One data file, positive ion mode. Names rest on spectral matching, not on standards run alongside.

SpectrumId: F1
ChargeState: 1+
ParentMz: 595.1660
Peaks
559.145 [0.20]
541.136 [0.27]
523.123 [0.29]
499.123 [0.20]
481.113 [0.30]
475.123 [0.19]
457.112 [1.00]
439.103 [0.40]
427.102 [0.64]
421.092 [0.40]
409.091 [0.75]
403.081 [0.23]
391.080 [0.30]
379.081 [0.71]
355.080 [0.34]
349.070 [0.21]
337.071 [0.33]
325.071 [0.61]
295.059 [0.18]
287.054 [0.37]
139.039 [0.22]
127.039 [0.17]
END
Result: C27H30O15, seen as [M+H]+. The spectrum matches Vicenin 2, O=c1cc(-c2ccc(O)cc2)oc2c(C3OC(CO)C(O)C(O)C3O)c(O)c(C3OC(CO)C(O)C(O)C3O)c(O)c12 (MSI level 2). Retention 229 s.
Peaks: 559.145 = C27H27O13+ | 541.136 = C27H25O12+ | 523.123 = C27H23O11+ | 499.123 = C25H23O11+ | 481.113 = C25H21O10+ | 457.112 = C23H21O10+ | 427.102 = C22H19O9+ | 355.080 = C19H15O7+ | 337.071 = C19H13O6+ | 325.071 = C18H13O6+ | 287.054 = C15H11O6+

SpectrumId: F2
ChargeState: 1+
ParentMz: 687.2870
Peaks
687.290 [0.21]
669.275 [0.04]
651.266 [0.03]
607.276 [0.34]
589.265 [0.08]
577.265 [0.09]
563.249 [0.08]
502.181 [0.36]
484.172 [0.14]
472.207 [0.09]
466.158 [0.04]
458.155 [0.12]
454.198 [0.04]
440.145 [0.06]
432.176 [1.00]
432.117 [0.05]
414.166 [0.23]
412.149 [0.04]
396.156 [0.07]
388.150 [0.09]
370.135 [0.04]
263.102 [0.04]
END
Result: Unknown. Retention 241 s.

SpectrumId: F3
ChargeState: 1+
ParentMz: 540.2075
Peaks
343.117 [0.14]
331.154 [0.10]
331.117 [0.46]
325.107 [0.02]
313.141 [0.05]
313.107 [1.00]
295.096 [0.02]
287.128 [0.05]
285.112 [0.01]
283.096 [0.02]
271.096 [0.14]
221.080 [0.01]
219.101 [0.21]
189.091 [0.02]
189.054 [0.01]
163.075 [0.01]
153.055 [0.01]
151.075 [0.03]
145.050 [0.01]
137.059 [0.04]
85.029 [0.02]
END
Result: C25H34NO12+; most likely C25H30O12 as [M+NH4]+. No structure assigned. Retention 245 s.
Peaks: 343.117 = C19H19O6+ | 331.154 = C19H23O5+ | 331.117 = C18H19O6+ | 313.107 = C18H17O5+ | 287.128 = C17H19O4+ | 271.096 = C16H15O4+ | 219.101 = C13H15O3+ | 137.059 = C8H9O2+

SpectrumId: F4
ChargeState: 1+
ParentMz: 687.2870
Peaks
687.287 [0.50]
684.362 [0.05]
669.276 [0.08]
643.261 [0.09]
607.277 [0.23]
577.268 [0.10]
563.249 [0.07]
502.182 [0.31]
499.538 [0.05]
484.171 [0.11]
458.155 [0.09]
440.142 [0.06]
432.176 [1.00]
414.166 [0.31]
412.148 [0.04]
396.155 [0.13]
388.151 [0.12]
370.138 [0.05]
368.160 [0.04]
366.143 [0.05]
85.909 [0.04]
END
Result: Unassigned. Retention 239 s.

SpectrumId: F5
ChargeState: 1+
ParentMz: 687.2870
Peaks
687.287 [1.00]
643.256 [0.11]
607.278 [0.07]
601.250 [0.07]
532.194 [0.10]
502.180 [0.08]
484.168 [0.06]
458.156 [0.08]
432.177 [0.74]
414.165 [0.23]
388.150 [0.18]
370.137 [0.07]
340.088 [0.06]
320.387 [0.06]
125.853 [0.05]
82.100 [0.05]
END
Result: No confident match or formula. Retention 238 s.

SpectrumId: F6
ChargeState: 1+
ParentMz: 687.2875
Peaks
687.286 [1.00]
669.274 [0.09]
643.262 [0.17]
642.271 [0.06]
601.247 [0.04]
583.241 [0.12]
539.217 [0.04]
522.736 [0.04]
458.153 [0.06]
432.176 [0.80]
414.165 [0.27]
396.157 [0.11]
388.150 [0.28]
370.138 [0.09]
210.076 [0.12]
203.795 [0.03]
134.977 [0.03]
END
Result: Formula only (level 4): C35H39FN8O4S, [M+H]+. Retention 235 s.
Peaks: 687.286 = C35H40FN8O4S+ (precursor) | 669.274 = C35H38FN8O3S+ | 643.262 = C33H36FN8O3S+

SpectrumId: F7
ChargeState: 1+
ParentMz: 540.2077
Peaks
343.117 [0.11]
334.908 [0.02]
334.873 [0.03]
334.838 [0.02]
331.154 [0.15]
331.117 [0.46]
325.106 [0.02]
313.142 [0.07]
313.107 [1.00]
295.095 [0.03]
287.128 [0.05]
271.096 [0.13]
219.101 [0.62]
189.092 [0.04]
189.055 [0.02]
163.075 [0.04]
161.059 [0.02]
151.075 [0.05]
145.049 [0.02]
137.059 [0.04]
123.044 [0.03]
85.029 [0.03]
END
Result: C25H34NO12+; most likely C25H30O12 as [M+NH4]+. No structure assigned. Retention 243 s.
Peaks: 343.117 = C19H19O6+ | 331.154 = C19H23O5+ | 331.117 = C18H19O6+ | 313.107 = C18H17O5+ | 287.128 = C17H19O4+ | 271.096 = C16H15O4+ | 219.101 = C13H15O3+ | 189.092 = C12H13O2+ | 163.075 = C10H11O2+ | 151.075 = C9H11O2+

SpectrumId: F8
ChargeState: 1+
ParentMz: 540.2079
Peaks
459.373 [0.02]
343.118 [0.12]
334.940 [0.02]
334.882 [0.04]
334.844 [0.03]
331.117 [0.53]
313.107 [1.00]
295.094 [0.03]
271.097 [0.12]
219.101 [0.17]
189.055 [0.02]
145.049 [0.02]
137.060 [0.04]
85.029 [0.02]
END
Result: C25H34NO12+; most likely C25H30O12 as [M+NH4]+. No structure assigned. Retention 232 s.
Peaks: 343.118 = C19H19O6+ | 331.117 = C18H19O6+ | 313.107 = C18H17O5+ | 271.097 = C16H15O4+ | 219.101 = C13H15O3+

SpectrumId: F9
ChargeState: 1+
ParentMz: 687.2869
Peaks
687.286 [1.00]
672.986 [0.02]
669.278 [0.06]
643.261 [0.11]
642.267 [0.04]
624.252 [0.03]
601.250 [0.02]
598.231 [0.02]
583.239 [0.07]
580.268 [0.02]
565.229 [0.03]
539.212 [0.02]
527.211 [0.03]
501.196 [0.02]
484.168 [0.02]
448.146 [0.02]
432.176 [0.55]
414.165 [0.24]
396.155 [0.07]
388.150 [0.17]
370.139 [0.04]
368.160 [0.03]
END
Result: Not annotated. Retention 245 s.

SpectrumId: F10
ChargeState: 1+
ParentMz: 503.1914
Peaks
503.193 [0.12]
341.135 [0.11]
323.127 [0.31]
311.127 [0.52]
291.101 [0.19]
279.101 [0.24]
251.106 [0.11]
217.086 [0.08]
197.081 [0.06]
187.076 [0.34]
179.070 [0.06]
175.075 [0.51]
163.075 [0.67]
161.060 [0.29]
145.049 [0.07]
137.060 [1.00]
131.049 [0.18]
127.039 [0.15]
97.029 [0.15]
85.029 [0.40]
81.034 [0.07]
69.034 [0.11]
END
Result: Ion formula C26H31O10+; adduct and structure open. Retention 243 s.
Peaks: 503.193 = C26H31O10+ (precursor) | 323.127 = C20H19O4+ | 311.127 = C19H19O4+ | 291.101 = C19H15O3+ | 279.101 = C18H15O3+ | 251.106 = C17H15O2+ | 217.086 = C13H13O3+ | 197.081 = C10H13O4+ | 187.076 = C12H11O2+ | 179.070 = C10H11O3+ | 175.075 = C11H11O2+ | 163.075 = C10H11O2+ | 161.060 = C10H9O2+ | 145.049 = C6H9O4+ | 137.060 = C8H9O2+ | 131.049 = C9H7O+ | 127.039 = C6H7O3+ | 97.029 = C5H5O2+ | 85.029 = C4H5O2+ | 81.034 = C5H5O+ | 69.034 = C4H5O+

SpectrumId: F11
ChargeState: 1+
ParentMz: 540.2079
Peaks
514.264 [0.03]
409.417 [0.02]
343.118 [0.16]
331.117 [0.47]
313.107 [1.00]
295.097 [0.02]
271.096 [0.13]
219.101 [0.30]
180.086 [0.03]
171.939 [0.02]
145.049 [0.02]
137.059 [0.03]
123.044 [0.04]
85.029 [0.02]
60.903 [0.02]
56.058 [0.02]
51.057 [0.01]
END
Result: C25H34NO12+; most likely C25H30O12 as [M+NH4]+. No structure assigned. Retention 234 s.
Peaks: 343.118 = C19H19O6+ | 331.117 = C18H19O6+ | 313.107 = C18H17O5+ | 271.096 = C16H15O4+ | 219.101 = C13H15O3+

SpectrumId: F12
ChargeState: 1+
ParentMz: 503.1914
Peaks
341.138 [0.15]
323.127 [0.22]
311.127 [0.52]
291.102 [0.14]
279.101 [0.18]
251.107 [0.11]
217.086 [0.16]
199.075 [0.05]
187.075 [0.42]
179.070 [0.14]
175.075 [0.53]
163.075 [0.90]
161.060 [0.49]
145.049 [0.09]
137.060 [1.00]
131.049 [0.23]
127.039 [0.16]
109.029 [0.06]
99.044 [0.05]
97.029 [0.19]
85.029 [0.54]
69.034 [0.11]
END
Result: Ion formula C26H31O10+; adduct and structure open. Retention 244 s.
Peaks: 341.138 = C20H21O5+ | 323.127 = C20H19O4+ | 311.127 = C19H19O4+ | 291.102 = C19H15O3+ | 279.101 = C18H15O3+ | 251.107 = C17H15O2+ | 217.086 = C13H13O3+ | 199.075 = C13H11O2+ | 187.075 = C12H11O2+ | 179.070 = C10H11O3+ | 175.075 = C11H11O2+ | 163.075 = C10H11O2+ | 161.060 = C10H9O2+ | 145.049 = C6H9O4+ | 137.060 = C8H9O2+ | 131.049 = C9H7O+ | 127.039 = C6H7O3+ | 109.029 = C6H5O2+ | 99.044 = C5H7O2+ | 97.029 = C5H5O2+ | 85.029 = C4H5O2+ | 69.034 = C4H5O+

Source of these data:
Species: Dryopteris
Instrument: Orbitrap Fusion
Setting: botanical garden, adult live plants
Material: stem
Project: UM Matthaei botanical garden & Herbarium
